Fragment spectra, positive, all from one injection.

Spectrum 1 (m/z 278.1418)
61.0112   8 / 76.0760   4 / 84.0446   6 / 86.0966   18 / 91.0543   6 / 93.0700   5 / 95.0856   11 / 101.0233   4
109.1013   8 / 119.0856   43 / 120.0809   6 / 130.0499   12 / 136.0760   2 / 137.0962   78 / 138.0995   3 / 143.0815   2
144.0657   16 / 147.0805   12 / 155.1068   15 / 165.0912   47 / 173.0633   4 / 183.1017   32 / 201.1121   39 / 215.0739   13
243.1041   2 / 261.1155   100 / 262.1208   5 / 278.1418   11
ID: Ion formula C12H24NO4S+; adduct and structure open. Confidence 0.99. Retention 137 s.
Peaks:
  61.0112 C2H5S+
  91.0543 C7H7+
  93.0700 C7H9+
  95.0856 C7H11+
  101.0233 C4H5O3+
  109.1013 C8H13+
  119.0856 C9H11+
  137.0962 C9H13O+
  147.0805 C10H11O+
  155.1068 C9H15O2+
  165.0912 C10H13O2+
  173.0633 C8H13O2S+
  183.1017 C10H15O3+ (C2H9NOS lost)
  201.1121 C10H17O4+ (C2H7NS lost)
  215.0739 C10H15O3S+ (C2H9NO lost)
  261.1155 C12H21O4S+ (NH3 lost)
  278.1418 precursor

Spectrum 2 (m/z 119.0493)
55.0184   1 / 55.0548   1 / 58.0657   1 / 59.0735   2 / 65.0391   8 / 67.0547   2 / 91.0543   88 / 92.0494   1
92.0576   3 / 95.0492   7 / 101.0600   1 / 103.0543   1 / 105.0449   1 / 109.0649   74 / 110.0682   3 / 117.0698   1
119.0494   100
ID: Ion formula C8H7O+; adduct and structure open. Confidence 1.00. Retention 139 s.
Peaks:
  65.0391 C5H5+ (C3H2O lost)
  91.0543 C7H7+ (CO lost)
  119.0494 precursor

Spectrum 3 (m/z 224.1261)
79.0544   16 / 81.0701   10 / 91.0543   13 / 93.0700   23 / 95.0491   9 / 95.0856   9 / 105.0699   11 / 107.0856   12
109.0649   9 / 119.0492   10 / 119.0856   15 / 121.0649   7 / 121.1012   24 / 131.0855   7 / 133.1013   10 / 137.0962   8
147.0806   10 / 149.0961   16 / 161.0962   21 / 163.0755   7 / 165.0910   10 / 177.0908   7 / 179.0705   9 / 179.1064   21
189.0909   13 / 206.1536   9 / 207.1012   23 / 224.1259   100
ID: Ion formula C10H19NNaO3+; adduct and structure open. This ion alone may not settle the call. Confidence 0.98. Retention 140 s.
Peaks:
  79.0544 C6H7+
  81.0701 C6H9+
  91.0543 C7H7+
  93.0700 C7H9+
  95.0491 C6H7O+
  95.0856 C7H11+
  105.0699 C8H9+
  107.0856 C8H11+
  109.0649 C7H9O+
  119.0492 C8H7O+
  119.0856 C9H11+
  121.0649 C8H9O+
  121.1012 C9H13+
  131.0855 C10H11+ (H8NNaO3 lost)
  133.1013 C10H13+ (H6NNaO3 lost)
  137.0962 C9H13O+ (CH6NNaO2 lost)
  147.0806 C10H11O+ (H8NNaO2 lost)
  149.0961 C10H13O+ (H6NNaO2 lost)
  165.0910 C10H13O2+ (H6NNaO lost)
  224.1259 precursor

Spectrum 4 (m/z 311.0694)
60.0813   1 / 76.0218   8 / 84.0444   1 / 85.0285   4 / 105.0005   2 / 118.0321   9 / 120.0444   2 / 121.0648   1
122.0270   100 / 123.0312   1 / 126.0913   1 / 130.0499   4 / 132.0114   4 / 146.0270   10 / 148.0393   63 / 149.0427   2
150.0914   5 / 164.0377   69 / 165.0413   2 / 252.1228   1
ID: Likely formula C13H14N2O5S ([M+H]+, ion C13H15N2O5S+). Class: Carboxylic acids and derivatives. Confidence 0.98. Retention 140 s.
Peaks:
  76.0218 C2H6NS+
  85.0285 C4H5O2+
  118.0321 C4H8NOS+
  122.0270 C3H8NO2S+
  130.0499 C5H8NO3+
  146.0270 C5H8NO2S+
  148.0393 C8H6NO2+
  150.0914 C9H12NO+
  164.0377 C5H10NO3S+

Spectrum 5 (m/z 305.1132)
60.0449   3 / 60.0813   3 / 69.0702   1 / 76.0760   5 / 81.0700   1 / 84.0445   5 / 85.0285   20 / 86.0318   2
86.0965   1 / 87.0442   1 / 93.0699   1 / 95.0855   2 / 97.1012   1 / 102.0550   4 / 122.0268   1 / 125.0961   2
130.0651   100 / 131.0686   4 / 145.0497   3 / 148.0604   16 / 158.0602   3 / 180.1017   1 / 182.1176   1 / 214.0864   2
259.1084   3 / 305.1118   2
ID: Formula C15H16N2O5, ion [M+H]+. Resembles Indole-3-acetyl-L-glutamic acid (O=C(O)CCC(NC(=O)Cc1c[nH]c2ccccc12)C(=O)O) but not peak for peak; possibly an isomer. Belongs to Carboxylic acids and derivatives. Retention 142 s.
Peaks:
  84.0445 C4H6NO+
  102.0550 C4H8NO2+
  130.0651 C9H8N+
  148.0604 C5H10NO4+
  158.0602 C10H8NO+
  214.0864 C13H12NO2+ (C2H5NO3 lost)
  259.1084 C14H15N2O3+ (CH2O2 lost)
  305.1118 precursor

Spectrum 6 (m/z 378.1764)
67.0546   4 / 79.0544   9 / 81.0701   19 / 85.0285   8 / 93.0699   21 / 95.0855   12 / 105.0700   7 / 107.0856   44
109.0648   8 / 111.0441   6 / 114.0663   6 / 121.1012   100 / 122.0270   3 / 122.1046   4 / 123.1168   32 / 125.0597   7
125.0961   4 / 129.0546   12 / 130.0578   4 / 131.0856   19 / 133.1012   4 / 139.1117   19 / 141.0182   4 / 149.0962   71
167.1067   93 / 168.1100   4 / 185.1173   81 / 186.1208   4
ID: Likely formula C16H24O9 ([M+NH4]+, ion C16H28NO9+). Confidence 0.99. Retention 143 s.
Peaks:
  79.0544 C6H7+
  81.0701 C6H9+
  85.0285 C4H5O2+
  93.0699 C7H9+
  95.0855 C7H11+
  105.0700 C8H9+
  107.0856 C8H11+
  109.0648 C7H9O+
  111.0441 C6H7O2+
  121.1012 C9H13+
  123.1168 C9H15+
  125.0597 C7H9O2+
  129.0546 C6H9O3+
  131.0856 C10H11+
  139.1117 C9H15O+
  149.0962 C10H13O+
  167.1067 C10H15O2+
  185.1173 C10H17O3+

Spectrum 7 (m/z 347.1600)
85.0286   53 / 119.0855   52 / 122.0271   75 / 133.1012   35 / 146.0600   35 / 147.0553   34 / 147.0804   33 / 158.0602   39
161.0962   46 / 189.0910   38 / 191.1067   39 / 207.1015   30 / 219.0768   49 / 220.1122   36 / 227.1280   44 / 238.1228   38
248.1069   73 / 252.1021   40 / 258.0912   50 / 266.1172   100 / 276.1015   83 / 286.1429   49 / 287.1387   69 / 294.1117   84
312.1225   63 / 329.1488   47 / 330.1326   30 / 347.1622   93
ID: Ion formula probably C18H23N2O5+. Confidence 0.89. Retention 143 s.
Peaks:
  85.0286 C4H5O2+
  119.0855 C9H11+
  133.1012 C10H13+
  146.0600 C9H8NO+
  147.0553 C8H7N2O+
  147.0804 C10H11O+
  158.0602 C10H8NO+
  161.0962 C11H13O+
  189.0910 C12H13O2+
  191.1067 C12H15O2+
  207.1015 C12H15O3+
  219.0768 C11H11N2O3+
  220.1122 C16H14N+
  227.1280 C12H19O4+
  238.1228 C16H16NO+
  248.1069 C17H14NO+ (CH9NO4 lost)
  252.1021 C16H14NO2+ (C2H9NO3 lost)
  258.0912 C18H12NO+ (H11NO4 lost)
  266.1172 C17H16NO2+ (CH7NO3 lost)
  276.1015 C18H14NO2+ (H9NO3 lost)
  286.1429 C17H20NO3+ (CH3NO2 lost)
  287.1387 C16H19N2O3+ (C2H4O2 lost)
  294.1117 C18H16NO3+ (2 H2O + NH3 lost)
  312.1225 C18H18NO4+ (H2O + NH3 lost)
  329.1488 C18H21N2O4+ (H2O lost)
  330.1326 C18H20NO5+ (NH3 lost)
  347.1622 precursor

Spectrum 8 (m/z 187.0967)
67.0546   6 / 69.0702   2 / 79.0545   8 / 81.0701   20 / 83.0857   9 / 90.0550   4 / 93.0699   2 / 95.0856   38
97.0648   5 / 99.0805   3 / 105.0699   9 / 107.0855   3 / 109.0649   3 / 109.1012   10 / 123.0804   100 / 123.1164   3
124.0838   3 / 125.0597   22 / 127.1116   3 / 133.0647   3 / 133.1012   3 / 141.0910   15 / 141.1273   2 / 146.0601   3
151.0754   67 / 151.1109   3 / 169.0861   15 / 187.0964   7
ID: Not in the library, but it fragments like Azelaic acid (O=C(O)CCCCCCCC(=O)O) offset by -2.0157 = -H2. So [M+H]+ of C9H14O4. The scaffold is a hypothesis. Retention 143 s.
Peaks:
  67.0546 C5H7+
  69.0702 C5H9+
  79.0545 C6H7+
  81.0701 C6H9+
  83.0857 C6H11+
  93.0699 C7H9+ (C2H6O4 lost)
  95.0856 C7H11+ (C2H4O4 lost)
  99.0805 C6H11O+ (C3H4O3 lost)
  105.0699 C8H9+ (CH6O4 lost)
  107.0855 C8H11+ (CH4O4 lost)
  109.0649 C7H9O+ (C2H6O3 lost)
  109.1012 C8H13+ (CH2O4 lost)
  123.0804 C8H11O+ (CH2O2 + H2O lost)
  133.0647 C9H9O+ (3 H2O lost)
  141.0910 C8H13O2+ (CH2O2 lost)
  151.0754 C9H11O2+ (2 H2O lost)
  169.0861 C9H13O3+ (H2O lost)
  187.0964 precursor

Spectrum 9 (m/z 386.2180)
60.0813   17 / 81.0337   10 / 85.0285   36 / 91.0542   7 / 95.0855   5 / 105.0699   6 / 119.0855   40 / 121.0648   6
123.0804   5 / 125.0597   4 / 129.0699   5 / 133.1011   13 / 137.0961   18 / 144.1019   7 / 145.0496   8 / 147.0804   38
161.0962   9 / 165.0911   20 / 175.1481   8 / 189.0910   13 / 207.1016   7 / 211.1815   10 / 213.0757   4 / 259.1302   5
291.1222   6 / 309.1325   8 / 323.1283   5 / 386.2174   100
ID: Likely formula C19H31NO7 ([M+H]+, ion C19H32NO7+). Class: Fatty Acyls. Confidence 0.91. Retention 144 s.
Peaks:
  60.0813 C3H10N+
  81.0337 C5H5O+
  85.0285 C4H5O2+
  91.0542 C7H7+
  95.0855 C7H11+
  105.0699 C8H9+
  119.0855 C9H11+
  121.0648 C8H9O+
  123.0804 C8H11O+
  125.0597 C7H9O2+
  129.0699 C10H9+
  133.1011 C10H13+
  137.0961 C9H13O+
  144.1019 C7H14NO2+
  145.0496 C6H9O4+
  147.0804 C10H11O+
  161.0962 C11H13O+
  165.0911 C10H13O2+
  175.1481 C13H19+
  189.0910 C12H13O2+
  207.1016 C12H15O3+
  213.0757 C10H13O5+
  291.1222 C16H19O5+ (C3H13NO2 lost)
  309.1325 C16H21O6+ (C3H11NO lost)
  386.2174 precursor

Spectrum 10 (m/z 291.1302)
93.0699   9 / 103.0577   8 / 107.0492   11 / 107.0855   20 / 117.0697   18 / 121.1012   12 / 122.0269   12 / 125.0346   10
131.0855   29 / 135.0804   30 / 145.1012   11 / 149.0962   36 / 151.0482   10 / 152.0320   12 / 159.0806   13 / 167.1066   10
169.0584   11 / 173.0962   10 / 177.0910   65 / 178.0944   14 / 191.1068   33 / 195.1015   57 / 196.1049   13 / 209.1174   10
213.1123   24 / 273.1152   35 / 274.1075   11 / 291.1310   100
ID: Ion formula C13H20N2NaO4+; adduct and structure open. Class: Carboxylic acids and derivatives. This ion alone may not settle the call. Confidence 0.95. Retention 145 s.
Peaks:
  93.0699 C7H9+
  107.0492 C7H7O+
  107.0855 C8H11+
  117.0697 C9H9+
  121.1012 C9H13+
  125.0346 C5H5N2O2+
  131.0855 C10H11+
  135.0804 C9H11O+
  145.1012 C11H13+
  149.0962 C10H13O+
  151.0482 C5H8N2NaO2+
  152.0320 C5H7NNaO3+
  159.0806 C11H11O+
  167.1066 C10H15O2+
  169.0584 C5H10N2NaO3+
  173.0962 C12H13O+
  177.0910 C11H13O2+
  191.1068 C12H15O2+
  195.1015 C11H15O3+ (C2H5N2NaO lost)
  209.1174 C12H17O3+ (CH3N2NaO lost)
  213.1123 C11H17O4+ (C2H3N2Na lost)
  291.1310 precursor

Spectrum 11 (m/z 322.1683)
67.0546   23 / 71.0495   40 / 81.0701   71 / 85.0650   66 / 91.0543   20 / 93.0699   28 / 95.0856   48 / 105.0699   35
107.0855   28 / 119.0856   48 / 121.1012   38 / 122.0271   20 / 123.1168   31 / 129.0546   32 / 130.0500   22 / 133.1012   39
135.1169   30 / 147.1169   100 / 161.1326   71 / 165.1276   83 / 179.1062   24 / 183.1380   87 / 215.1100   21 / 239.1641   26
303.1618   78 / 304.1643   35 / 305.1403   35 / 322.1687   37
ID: Likely formula C14H27NO5S ([M+H]+, ion C14H28NO5S+). Class: Carboxylic acids and derivatives. Confidence 0.94. Retention 145 s.
Peaks:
  67.0546 C5H7+
  71.0495 C4H7O+
  81.0701 C6H9+
  85.0650 C5H9O+
  91.0543 C7H7+
  93.0699 C7H9+
  95.0856 C7H11+
  105.0699 C8H9+
  107.0855 C8H11+
  119.0856 C9H11+
  121.1012 C9H13+
  122.0271 C3H8NO2S+
  123.1168 C9H15+
  129.0546 C6H9O3+
  130.0500 C5H8NO3+
  133.1012 C10H13+
  135.1169 C10H15+
  147.1169 C11H15+
  161.1326 C12H17+
  165.1276 C11H17O+
  179.1062 C11H15O2+
  183.1380 C11H19O2+
  215.1100 C11H19O2S+
  239.1641 C14H23O3+ (H5NO2S lost)
  305.1403 C14H25O5S+ (NH3 lost)
  322.1687 precursor

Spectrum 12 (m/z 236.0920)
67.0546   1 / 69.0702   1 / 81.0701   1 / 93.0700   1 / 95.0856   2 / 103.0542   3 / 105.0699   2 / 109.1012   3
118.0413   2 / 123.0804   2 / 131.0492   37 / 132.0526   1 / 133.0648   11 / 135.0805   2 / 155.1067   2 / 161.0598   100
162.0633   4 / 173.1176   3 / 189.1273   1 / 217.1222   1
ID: Ion formula C12H14NO4+; adduct and structure open. Confidence 0.97. Retention 148 s.
Peaks:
  131.0492 C9H7O+
  133.0648 C9H9O+
  161.0598 C10H9O2+ (C2H5NO2 lost)

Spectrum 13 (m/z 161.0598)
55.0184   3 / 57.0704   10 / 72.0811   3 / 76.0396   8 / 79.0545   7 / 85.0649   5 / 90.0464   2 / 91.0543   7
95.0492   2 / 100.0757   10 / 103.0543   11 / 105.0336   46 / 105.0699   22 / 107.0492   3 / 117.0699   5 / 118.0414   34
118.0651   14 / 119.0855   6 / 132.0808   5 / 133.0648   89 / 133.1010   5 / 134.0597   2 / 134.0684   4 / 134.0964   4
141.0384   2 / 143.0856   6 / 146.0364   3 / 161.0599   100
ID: Ion formula C10H9O2+; adduct and structure open. Confidence 1.00. Retention 149 s.
Peaks:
  79.0545 C6H7+ (C4H2O2 lost)
  91.0543 C7H7+ (C3H2O2 lost)
  103.0543 C8H7+ (C2H2O2 lost)
  105.0336 C7H5O+ (C3H4O lost)
  105.0699 C8H9+ (C2O2 lost)
  117.0699 C9H9+ (CO2 lost)
  118.0414 C8H6O+•
  133.0648 C9H9O+ (CO lost)
  161.0599 precursor

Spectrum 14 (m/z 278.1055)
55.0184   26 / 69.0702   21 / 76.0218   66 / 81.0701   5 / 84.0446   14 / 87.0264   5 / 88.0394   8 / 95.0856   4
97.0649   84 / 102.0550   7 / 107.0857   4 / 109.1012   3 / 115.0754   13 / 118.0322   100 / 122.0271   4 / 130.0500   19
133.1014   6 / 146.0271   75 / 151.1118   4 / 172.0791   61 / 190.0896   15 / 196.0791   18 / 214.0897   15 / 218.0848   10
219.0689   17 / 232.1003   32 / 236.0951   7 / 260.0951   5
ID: Likely formula C11H19NO5S ([M+H]+, ion C11H20NO5S+). Class: Carboxylic acids and derivatives. Confidence 1.00. Retention 150 s.
Possible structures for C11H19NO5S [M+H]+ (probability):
  6-(2-acetamido-2-carboxyethyl)sulfanylhexanoic acid, CC(=O)NC(CSCCCCCC(=O)O)C(=O)O, p=12%
  CCCC(CC(=O)O)SCC(NC(C)=O)C(=O)O (in silico), p=12%
  none of these, p=76%
Peaks:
  55.0184 C3H3O+
  69.0702 C5H9+
  76.0218 C2H6NS+
  81.0701 C6H9+
  84.0446 C4H6NO+
  87.0264 C4H7S+
  88.0394 C3H6NO2+
  95.0856 C7H11+
  97.0649 C6H9O+
  102.0550 C4H8NO2+
  115.0754 C6H11O2+
  118.0322 C4H8NOS+
  130.0500 C5H8NO3+
  133.1014 C10H13+
  146.0271 C5H8NO2S+
  151.1118 C10H15O+
  172.0791 C8H14NOS+
  190.0896 C8H16NO2S+ (C3H4O3 lost)
  196.0791 C10H14NOS+ (CH6O4 lost)
  214.0897 C10H16NO2S+ (CH2O2 + H2O lost)
  218.0848 C9H16NO3S+ (C2H4O2 lost)
  219.0689 C9H15O4S+ (C2H5NO lost)
  232.1003 C10H18NO3S+ (CH2O2 lost)
  236.0951 C9H18NO4S+ (C2H2O lost)
  260.0951 C11H18NO4S+ (H2O lost)

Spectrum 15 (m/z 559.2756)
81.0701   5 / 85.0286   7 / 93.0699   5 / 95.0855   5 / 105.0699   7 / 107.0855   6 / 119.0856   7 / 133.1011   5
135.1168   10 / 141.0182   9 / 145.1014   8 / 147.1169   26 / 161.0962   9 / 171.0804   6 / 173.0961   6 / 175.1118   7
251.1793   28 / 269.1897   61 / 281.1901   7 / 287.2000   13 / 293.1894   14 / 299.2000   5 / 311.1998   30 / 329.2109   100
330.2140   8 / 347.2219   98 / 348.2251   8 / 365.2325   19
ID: Likely formula C27H42O12 ([M+H]+, ion C27H43O12+). Class: Steroids and steroid derivatives. Confidence 0.95. Retention 150 s.
Peaks:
  81.0701 C6H9+
  85.0286 C4H5O2+
  93.0699 C7H9+
  95.0855 C7H11+
  105.0699 C8H9+
  107.0855 C8H11+
  119.0856 C9H11+
  133.1011 C10H13+
  135.1168 C10H15+
  141.0182 C6H5O4+
  145.1014 C11H13+
  147.1169 C11H15+
  161.0962 C11H13O+
  171.0804 C12H11O+
  173.0961 C12H13O+
  175.1118 C12H15O+
  251.1793 C19H23+
  269.1897 C19H25O+
  281.1901 C20H25O+
  287.2000 C19H27O2+
  293.1894 C21H25O+
  299.2000 C20H27O2+
  329.2109 C21H29O3+
  347.2219 C21H31O4+
  365.2325 C21H33O5+

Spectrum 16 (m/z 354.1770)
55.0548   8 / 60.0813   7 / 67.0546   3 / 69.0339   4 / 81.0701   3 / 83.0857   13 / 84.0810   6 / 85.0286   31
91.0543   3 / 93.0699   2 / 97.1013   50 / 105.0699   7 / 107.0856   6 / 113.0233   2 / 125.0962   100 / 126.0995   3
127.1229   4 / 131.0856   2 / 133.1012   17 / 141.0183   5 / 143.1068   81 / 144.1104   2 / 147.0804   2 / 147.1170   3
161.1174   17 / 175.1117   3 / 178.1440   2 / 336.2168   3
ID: Likely formula C14H24O9 ([M+NH4]+, ion C14H28NO9+). Confidence 0.99. Retention 151 s.
Peaks:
  55.0548 C4H7+
  83.0857 C6H11+
  85.0286 C4H5O2+
  97.1013 C7H13+
  105.0699 C8H9+
  107.0856 C8H11+
  125.0962 C8H13O+
  133.1012 C10H13+
  141.0183 C6H5O4+
  143.1068 C8H15O2+
  161.1174 C8H17O3+

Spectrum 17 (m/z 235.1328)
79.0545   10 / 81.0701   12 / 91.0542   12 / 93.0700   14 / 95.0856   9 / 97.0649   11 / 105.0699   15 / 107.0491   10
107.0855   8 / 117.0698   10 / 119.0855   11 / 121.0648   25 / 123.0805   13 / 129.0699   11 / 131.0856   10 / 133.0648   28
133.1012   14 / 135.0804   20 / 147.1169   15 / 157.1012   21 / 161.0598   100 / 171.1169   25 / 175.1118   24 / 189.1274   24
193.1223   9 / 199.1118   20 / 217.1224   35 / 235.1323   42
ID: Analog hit: Damsin | C=C1C(=O)OC2C1CCC(C)C1CCC(=O)C12C | [M+H]+ | delta -14.0157 | -CH2. So [M+H]+ of C14H18O3. Suggests one CH2 fewer (demethylated form or lower homolog). The formula is firmer than the structure. Retention 152 s.
Peaks:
  79.0545 C6H7+
  81.0701 C6H9+
  91.0542 C7H7+
  93.0700 C7H9+
  95.0856 C7H11+
  97.0649 C6H9O+
  105.0699 C8H9+
  107.0491 C7H7O+
  107.0855 C8H11+
  117.0698 C9H9+
  119.0855 C9H11+
  121.0648 C8H9O+
  123.0805 C8H11O+
  129.0699 C10H9+
  131.0856 C10H11+
  133.0648 C9H9O+
  133.1012 C10H13+
  135.0804 C9H11O+
  147.1169 C11H15+ (C3H4O3 lost)
  157.1012 C12H13+ (C2H6O3 lost)
  161.0598 C10H9O2+ (C4H10O lost)
  171.1169 C13H15+ (CH2O2 + H2O lost)
  175.1118 C12H15O+ (C2H4O2 lost)
  189.1274 C13H17O+ (CH2O2 lost)
  199.1118 C14H15O+ (2 H2O lost)
  217.1224 C14H17O2+ (H2O lost)
  235.1323 precursor

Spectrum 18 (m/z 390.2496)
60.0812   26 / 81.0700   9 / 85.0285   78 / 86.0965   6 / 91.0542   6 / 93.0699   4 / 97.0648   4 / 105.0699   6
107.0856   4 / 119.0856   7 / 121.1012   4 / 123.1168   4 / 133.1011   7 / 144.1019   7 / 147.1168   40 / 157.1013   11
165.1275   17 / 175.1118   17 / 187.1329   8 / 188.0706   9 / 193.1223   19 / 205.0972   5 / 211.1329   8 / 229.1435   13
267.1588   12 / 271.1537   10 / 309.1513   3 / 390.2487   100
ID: Likely formula C19H35NO7 ([M+H]+, ion C19H36NO7+). Confidence 0.98. Retention 155 s.
Peaks:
  60.0812 C3H10N+
  81.0700 C6H9+
  85.0285 C4H5O2+
  86.0965 C5H12N+
  91.0542 C7H7+
  93.0699 C7H9+
  97.0648 C6H9O+
  105.0699 C8H9+
  107.0856 C8H11+
  119.0856 C9H11+
  121.1012 C9H13+
  123.1168 C9H15+
  133.1011 C10H13+
  144.1019 C7H14NO2+
  147.1168 C11H15+
  157.1013 C12H13+
  165.1275 C11H17O+
  175.1118 C12H15O+
  187.1329 C10H19O3+
  188.0706 C11H10NO2+
  193.1223 C12H17O2+
  211.1329 C12H19O3+
  229.1435 C12H21O4+
  271.1537 C14H23O5+
  390.2487 precursor

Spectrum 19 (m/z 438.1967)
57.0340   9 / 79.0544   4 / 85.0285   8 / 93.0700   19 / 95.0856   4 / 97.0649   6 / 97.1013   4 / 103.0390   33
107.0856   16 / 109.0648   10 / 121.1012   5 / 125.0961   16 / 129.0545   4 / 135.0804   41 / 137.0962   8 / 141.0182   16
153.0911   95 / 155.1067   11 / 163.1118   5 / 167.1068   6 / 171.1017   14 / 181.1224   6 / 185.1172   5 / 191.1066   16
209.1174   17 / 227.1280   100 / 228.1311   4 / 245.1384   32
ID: Likely formula C18H28O11 ([M+NH4]+, ion C18H32NO11+). Confidence 0.98. Retention 156 s.
Peaks:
  57.0340 C3H5O+
  85.0285 C4H5O2+
  93.0700 C7H9+
  97.0649 C6H9O+
  97.1013 C7H13+
  103.0390 C4H7O3+
  107.0856 C8H11+
  109.0648 C7H9O+
  121.1012 C9H13+
  125.0961 C8H13O+
  135.0804 C9H11O+
  137.0962 C9H13O+
  141.0182 C6H5O4+
  153.0911 C9H13O2+
  155.1067 C9H15O2+
  163.1118 C11H15O+
  167.1068 C10H15O2+
  171.1017 C9H15O3+
  181.1224 C11H17O2+
  185.1172 C10H17O3+
  191.1066 C12H15O2+
  209.1174 C12H17O3+
  227.1280 C12H19O4+
  245.1384 C12H21O5+

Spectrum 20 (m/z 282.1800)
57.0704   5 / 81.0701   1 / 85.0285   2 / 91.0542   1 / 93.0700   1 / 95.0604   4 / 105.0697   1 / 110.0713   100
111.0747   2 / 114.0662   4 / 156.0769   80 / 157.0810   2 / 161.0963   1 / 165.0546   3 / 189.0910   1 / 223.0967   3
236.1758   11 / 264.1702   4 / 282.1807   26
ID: [M+H]+ of C14H23N3O3; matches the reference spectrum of CCCCCCCC(=O)NC(Cc1c[nH]cn1)C(=O)O. Ambiguous: His-C8:0 (CCCCCCCC(=O)NC(Cc1ncc[nH]1)C(=O)O) fits too. Retention 159 s.
Peaks:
  95.0604 C5H7N2+
  110.0713 C5H8N3+
  156.0769 C6H10N3O2+
  236.1758 C13H22N3O+ (CH2O2 lost)
  264.1702 C14H22N3O2+ (H2O lost)
  282.1807 precursor

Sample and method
Sample origin: Homo sapiens
MS platform: Q Exactive
Extract: methanol
Material: urine
Clinical group: healthy
Method: C18 positive ESI, Q Exactive
Study: Amerindians UrbanizationGradient
Tags: feces, urine, skin, urban
MassIVE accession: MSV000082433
